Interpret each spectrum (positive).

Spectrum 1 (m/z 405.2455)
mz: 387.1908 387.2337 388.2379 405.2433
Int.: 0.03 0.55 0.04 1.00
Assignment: Likely formula C18H38O8 ([M+Na]+, ion C18H38NaO8+). Another ion of the same compound would help confirm this. (p = 0.92). RT 5.5 min.
Peak assignments: 405.2433 C18H38NaO8+ precursor; 387.2337 C18H36NaO7+ (H2O lost)

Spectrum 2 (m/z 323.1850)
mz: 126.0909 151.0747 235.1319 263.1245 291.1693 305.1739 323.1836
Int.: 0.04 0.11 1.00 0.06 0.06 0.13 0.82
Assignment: Ion formula C18H27O5+; adduct and structure open. (p = 1.00). RT 5.5 min.
Peak assignments: 323.1836 C18H27O5+ precursor; 305.1739 C18H25O4+ (H2O lost); 235.1319 C14H19O3+ (C4H8O2 lost); 151.0747 C9H11O2+

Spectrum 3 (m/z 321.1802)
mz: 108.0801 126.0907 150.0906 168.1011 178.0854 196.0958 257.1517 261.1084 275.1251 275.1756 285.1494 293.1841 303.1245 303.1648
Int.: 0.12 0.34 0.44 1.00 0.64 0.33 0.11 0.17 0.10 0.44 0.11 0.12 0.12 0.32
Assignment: Ion formula C17H25N2O4+; adduct and structure open. (p = 0.97). RT 5.3 min.
Peak assignments: 293.1841 C16H25N2O3+ (CO lost); 196.0958 C10H14NO3+; 178.0854 C10H12NO2+; 168.1011 C9H14NO2+; 150.0906 C9H12NO+; 126.0907 C7H12NO+; 108.0801 C7H10N+

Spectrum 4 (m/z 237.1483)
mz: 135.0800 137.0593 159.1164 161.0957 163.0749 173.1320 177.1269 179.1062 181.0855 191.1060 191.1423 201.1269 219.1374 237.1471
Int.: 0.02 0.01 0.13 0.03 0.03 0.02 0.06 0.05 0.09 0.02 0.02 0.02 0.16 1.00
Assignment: Likely formula C14H20O3 ([M+H]+, ion C14H21O3+). (p = 0.87). RT 5.4 min.
Peak assignments: 237.1471 C14H21O3+ precursor; 219.1374 C14H19O2+ (H2O lost); 201.1269 C14H17O+ (2 H2O lost); 191.1423 C13H19O+ (CH2O2 lost); 191.1060 C12H15O2+ (C2H6O lost); 181.0855 C10H13O3+ (C4H8 lost); 179.1062 C11H15O2+ (C3H6O lost); 177.1269 C12H17O+ (C2H4O2 lost); 173.1320 C13H17+ (CH2O2 + H2O lost); 163.0749 C10H11O2+ (C4H10O lost); 161.0957 C11H13O+ (C3H8O2 lost); 159.1164 C12H15+ (C2H6O3 lost); 137.0593 C8H9O2+; 135.0800 C9H11O+

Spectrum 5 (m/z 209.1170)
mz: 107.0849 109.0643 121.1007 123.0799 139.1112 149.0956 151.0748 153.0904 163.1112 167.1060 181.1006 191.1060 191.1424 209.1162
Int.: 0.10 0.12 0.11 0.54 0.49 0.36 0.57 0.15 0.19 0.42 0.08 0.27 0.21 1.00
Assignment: Ion formula C12H17O3+; adduct and structure open. (p = 1.00). RT 5.4 min.
Peak assignments: 209.1162 C12H17O3+ precursor; 191.1060 C12H15O2+ (H2O lost); 167.1060 C10H15O2+ (C2H2O lost); 163.1112 C11H15O+ (CH2O2 lost); 153.0904 C9H13O2+ (C3H4O lost); 151.0748 C9H11O2+ (C3H6O lost); 149.0956 C10H13O+ (C2H4O2 lost); 139.1112 C9H15O+ (C3H2O2 lost); 123.0799 C8H11O+ (C4H6O2 lost); 121.1007 C9H13+ (C3H4O3 lost); 109.0643 C7H9O+; 107.0849 C8H11+

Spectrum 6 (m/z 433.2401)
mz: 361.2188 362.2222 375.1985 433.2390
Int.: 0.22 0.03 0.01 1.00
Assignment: Likely formula C19H38O9 ([M+Na]+, ion C19H38NaO9+). (p = 0.96). RT 5.3 min.
Possible structures for C19H38O9 [M+Na]+ (probability): CCCCOCCOCCOCCOCCOCCOCCOCCC(=O)O, p=20%; other, p=80%
Peak assignments: 433.2390 C19H38NaO9+ precursor; 361.2188 C16H34NaO7+ (C3H4O2 lost)

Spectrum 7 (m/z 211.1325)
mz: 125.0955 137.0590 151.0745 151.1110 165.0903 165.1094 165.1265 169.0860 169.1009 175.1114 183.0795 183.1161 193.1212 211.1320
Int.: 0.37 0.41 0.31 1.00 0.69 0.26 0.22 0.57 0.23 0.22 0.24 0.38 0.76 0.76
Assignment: Ion formula C12H19O3+; adduct and structure open. (p = 1.00). RT 5.3 min.
Peak assignments: 211.1320 C12H19O3+ precursor; 193.1212 C12H17O2+ (H2O lost); 175.1114 C12H15O+ (2 H2O lost); 169.0860 C9H13O3+ (C3H6 lost); 165.1265 C11H17O+ (CH2O2 lost); 165.0903 C10H13O2+ (C2H6O lost); 151.1110 C10H15O+ (C2H4O2 lost); 151.0745 C9H11O2+ (C3H8O lost); 137.0590 C8H9O2+ (C4H10O lost); 125.0955 C8H13O+ (C4H6O2 lost)

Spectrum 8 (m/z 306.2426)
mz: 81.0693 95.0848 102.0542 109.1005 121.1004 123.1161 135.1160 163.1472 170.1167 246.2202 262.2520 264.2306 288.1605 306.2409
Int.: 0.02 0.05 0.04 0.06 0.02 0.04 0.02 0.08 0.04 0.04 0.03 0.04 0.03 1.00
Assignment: Ion formula C19H32NO2+; adduct and structure open. (p = 0.99). RT 5.6 min.
Peak assignments: 306.2409 C19H32NO2+ precursor; 264.2306 C17H30NO+ (C2H2O lost); 262.2520 C18H32N+ (CO2 lost); 246.2202 C17H28N+ (C2H4O2 lost); 170.1167 C9H16NO2+; 163.1472 C12H19+; 135.1160 C10H15+; 123.1161 C9H15+; 121.1004 C9H13+; 109.1005 C8H13+; 102.0542 C4H8NO2+; 95.0848 C7H11+; 81.0693 C6H9+

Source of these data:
Source given for the study: environmental samples
Acquired on: LTQ Orbitrap Elite
Material: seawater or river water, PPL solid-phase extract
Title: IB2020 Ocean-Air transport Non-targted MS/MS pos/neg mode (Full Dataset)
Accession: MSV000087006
